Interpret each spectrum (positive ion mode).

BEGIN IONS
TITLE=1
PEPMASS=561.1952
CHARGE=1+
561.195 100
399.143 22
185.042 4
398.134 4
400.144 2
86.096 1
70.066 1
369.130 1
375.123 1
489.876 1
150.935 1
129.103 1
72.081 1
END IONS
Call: Ion C26H34NaO12+, likely [M+Na]+ of C26H34O12; structure open. Eluted at 151 s.
Assigned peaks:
- 185.042 C6H10NaO5+
- 369.130 C19H22NaO6+
- 398.134 C20H23NaO7+•
- 399.143 C20H24NaO7+
- 561.195 precursor

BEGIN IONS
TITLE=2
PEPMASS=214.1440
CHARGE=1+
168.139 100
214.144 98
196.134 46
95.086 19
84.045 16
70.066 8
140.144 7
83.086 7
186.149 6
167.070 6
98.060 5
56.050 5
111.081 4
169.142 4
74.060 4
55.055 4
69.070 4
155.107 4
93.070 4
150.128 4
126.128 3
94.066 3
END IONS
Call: Level 3: related to the [M+H]+ ion of a known compound, CCC=CCCCNC(C(=O)O)C(C)O, with -H2 (-2.0157 Da). Ion C11H20NO3+, neutral C11H19NO3. The link is tentative. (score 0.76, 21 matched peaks). Eluted at 151 s.
Assigned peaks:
- 55.055 C4H7+
- 56.050 C3H6N+
- 69.070 C5H9+
- 70.066 C4H8N+
- 74.060 C3H8NO+
- 84.045 C4H6NO+
- 93.070 C7H9+
- 95.086 C7H11+
- 98.060 C5H8NO+
- 126.128 C8H16N+ loss of C3H4O3
- 150.128 C10H16N+ loss of CH2O2 + H2O
- 168.139 C10H18NO+ loss of CH2O2
- 196.134 C11H18NO2+ loss of H2O
- 214.144 precursor

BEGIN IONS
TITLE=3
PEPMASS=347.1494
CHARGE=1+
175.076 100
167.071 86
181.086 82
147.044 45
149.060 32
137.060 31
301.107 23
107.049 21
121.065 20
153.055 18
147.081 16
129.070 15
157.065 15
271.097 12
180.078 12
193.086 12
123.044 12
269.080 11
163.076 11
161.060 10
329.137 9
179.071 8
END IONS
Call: Ion formula C19H23O6+; adduct and structure open. Eluted at 152 s.
Assigned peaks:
- 107.049 C7H7O+
- 121.065 C8H9O+
- 123.044 C7H7O2+
- 129.070 C10H9+
- 137.060 C8H9O2+
- 147.044 C9H7O2+
- 147.081 C10H11O+
- 149.060 C9H9O2+
- 153.055 C8H9O3+
- 157.065 C11H9O+
- 161.060 C10H9O2+
- 163.076 C10H11O2+
- 167.071 C9H11O3+
- 175.076 C11H11O2+
- 179.071 C10H11O3+
- 180.078 C10H12O3+•
- 181.086 C10H13O3+
- 193.086 C11H13O3+
- 271.097 C16H15O4+ loss of C3H8O2
- 301.107 C17H17O5+ loss of C2H6O

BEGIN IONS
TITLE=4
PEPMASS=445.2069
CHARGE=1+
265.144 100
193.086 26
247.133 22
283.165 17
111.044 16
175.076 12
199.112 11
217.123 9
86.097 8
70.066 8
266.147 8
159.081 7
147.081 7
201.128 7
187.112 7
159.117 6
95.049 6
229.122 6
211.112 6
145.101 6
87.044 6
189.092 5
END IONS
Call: C21H32O10, [M+H]+: CC(C=CC1(O)C2(C)COC1(C)CC(OC1OC(CO)C(O)C(O)C1O)C2)=CC(=O)O or an isomer (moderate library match). Class: Lipids and lipid-like molecules > Prenol lipids. Eluted at 153 s.
Assigned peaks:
- 95.049 C6H7O+
- 111.044 C6H7O2+
- 145.101 C11H13+
- 147.081 C10H11O+
- 159.081 C11H11O+
- 159.117 C12H15+
- 175.076 C11H11O2+
- 187.112 C13H15O+
- 189.092 C12H13O2+
- 193.086 C11H13O3+
- 199.112 C14H15O+
- 201.128 C14H17O+
- 211.112 C15H15O+
- 217.123 C14H17O2+
- 229.122 C15H17O2+
- 247.133 C15H19O3+
- 265.144 C15H21O4+

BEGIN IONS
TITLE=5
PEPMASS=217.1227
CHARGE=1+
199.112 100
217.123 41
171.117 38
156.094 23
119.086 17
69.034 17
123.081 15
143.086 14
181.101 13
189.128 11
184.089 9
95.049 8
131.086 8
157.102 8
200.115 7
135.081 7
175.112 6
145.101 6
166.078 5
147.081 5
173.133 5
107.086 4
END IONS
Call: Ion formula C14H17O2+; adduct and structure open. Eluted at 153 s.
Assigned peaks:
- 69.034 C4H5O+
- 95.049 C6H7O+
- 107.086 C8H11+
- 119.086 C9H11+ loss of C5H6O2
- 123.081 C8H11O+ loss of C6H6O
- 131.086 C10H11+ loss of C4H6O2
- 135.081 C9H11O+ loss of C5H6O
- 143.086 C11H11+ loss of C3H6O2
- 145.101 C11H13+ loss of C3H4O2
- 147.081 C10H11O+ loss of C4H6O
- 156.094 C12H12+•
- 157.102 C12H13+ loss of C2H4O2
- 171.117 C13H15+ loss of CH2O2
- 173.133 C13H17+ loss of CO2
- 175.112 C12H15O+ loss of C2H2O
- 181.101 C14H13+ loss of 2 H2O
- 189.128 C13H17O+ loss of CO
- 199.112 C14H15O+ loss of H2O
- 217.123 precursor

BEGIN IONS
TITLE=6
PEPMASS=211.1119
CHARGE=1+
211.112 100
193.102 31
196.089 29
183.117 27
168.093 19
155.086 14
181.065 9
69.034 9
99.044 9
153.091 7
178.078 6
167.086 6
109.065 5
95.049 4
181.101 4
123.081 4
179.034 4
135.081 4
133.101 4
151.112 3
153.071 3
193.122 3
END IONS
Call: Ion formula C15H15O+; adduct and structure open. Eluted at 154 s.
Assigned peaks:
- 69.034 C4H5O+
- 95.049 C6H7O+
- 109.065 C7H9O+
- 123.081 C8H11O+ loss of C7H4
- 135.081 C9H11O+ loss of C6H4
- 153.071 C12H9+ loss of C3H6O
- 155.086 C12H11+ loss of C3H4O
- 167.086 C13H11+ loss of C2H4O
- 168.093 C13H12+•
- 178.078 C14H10+•
- 181.065 C13H9O+ loss of C2H6
- 181.101 C14H13+ loss of CH2O
- 183.117 C14H15+ loss of CO
- 193.102 C15H13+ loss of H2O
- 196.089 C14H12O+•
- 211.112 precursor

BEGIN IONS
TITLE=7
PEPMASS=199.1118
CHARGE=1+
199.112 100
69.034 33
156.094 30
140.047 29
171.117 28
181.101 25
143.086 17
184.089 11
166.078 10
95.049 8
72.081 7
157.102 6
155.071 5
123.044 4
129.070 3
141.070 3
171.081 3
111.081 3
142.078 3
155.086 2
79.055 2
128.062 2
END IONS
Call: Ion formula C14H15O+; adduct and structure open. Eluted at 154 s.
Assigned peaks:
- 69.034 C4H5O+
- 79.055 C6H7+
- 95.049 C6H7O+
- 111.081 C7H11O+ loss of C7H4
- 129.070 C10H9+ loss of C4H6O
- 141.070 C11H9+ loss of C3H6O
- 143.086 C11H11+ loss of C3H4O
- 155.086 C12H11+ loss of C2H4O
- 156.094 C12H12+•
- 157.102 C12H13+ loss of C2H2O
- 166.078 C13H10+•
- 171.081 C12H11O+ loss of C2H4
- 171.117 C13H15+ loss of CO
- 181.101 C14H13+ loss of H2O
- 184.089 C13H12O+•
- 199.112 precursor

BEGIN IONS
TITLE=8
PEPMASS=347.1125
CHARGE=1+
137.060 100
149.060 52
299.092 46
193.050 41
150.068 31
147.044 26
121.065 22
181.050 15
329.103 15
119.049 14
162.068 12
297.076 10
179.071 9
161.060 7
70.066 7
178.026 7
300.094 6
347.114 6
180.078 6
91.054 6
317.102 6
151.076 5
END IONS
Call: Ion formula C18H19O7+; adduct and structure open. Eluted at 157 s.
Assigned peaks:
- 91.054 C7H7+
- 119.049 C8H7O+
- 121.065 C8H9O+
- 137.060 C8H9O2+
- 147.044 C9H7O2+
- 149.060 C9H9O2+
- 150.068 C9H10O2+•
- 151.076 C9H11O2+
- 161.060 C10H9O2+
- 162.068 C10H10O2+•
- 179.071 C10H11O3+
- 181.050 C9H9O4+
- 193.050 C10H9O4+
- 297.076 C17H13O5+ loss of CH6O2
- 299.092 C17H15O5+ loss of CH4O2
- 317.102 C17H17O6+ loss of CH2O
- 329.103 C18H17O6+ loss of H2O
- 347.114 precursor
Candidates, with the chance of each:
- guaiacylglycerol-beta-vanillic acid ether, COc1cc(C(O)C(CO)Oc2ccc(C(=O)O)cc2OC)ccc1O as [M+H-H2O]+: 0.27
- COc1cc(C2Oc3cc(C=O)cc(OC)c3OC2CO)ccc1O as [M+H]+: 0.05
- COc1cc(C2Oc3c(OC)cc(C(=O)O)cc3C2CO)ccc1O as [M+H]+: 0.05
- something else: 0.63

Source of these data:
Organism: Homo sapiens
Acquired on: Q Exactive
Swab type: S3
Material: feces
Extract: 50% methanol
Method: C18 RP-UHPLC Q Exactive positive
Dataset: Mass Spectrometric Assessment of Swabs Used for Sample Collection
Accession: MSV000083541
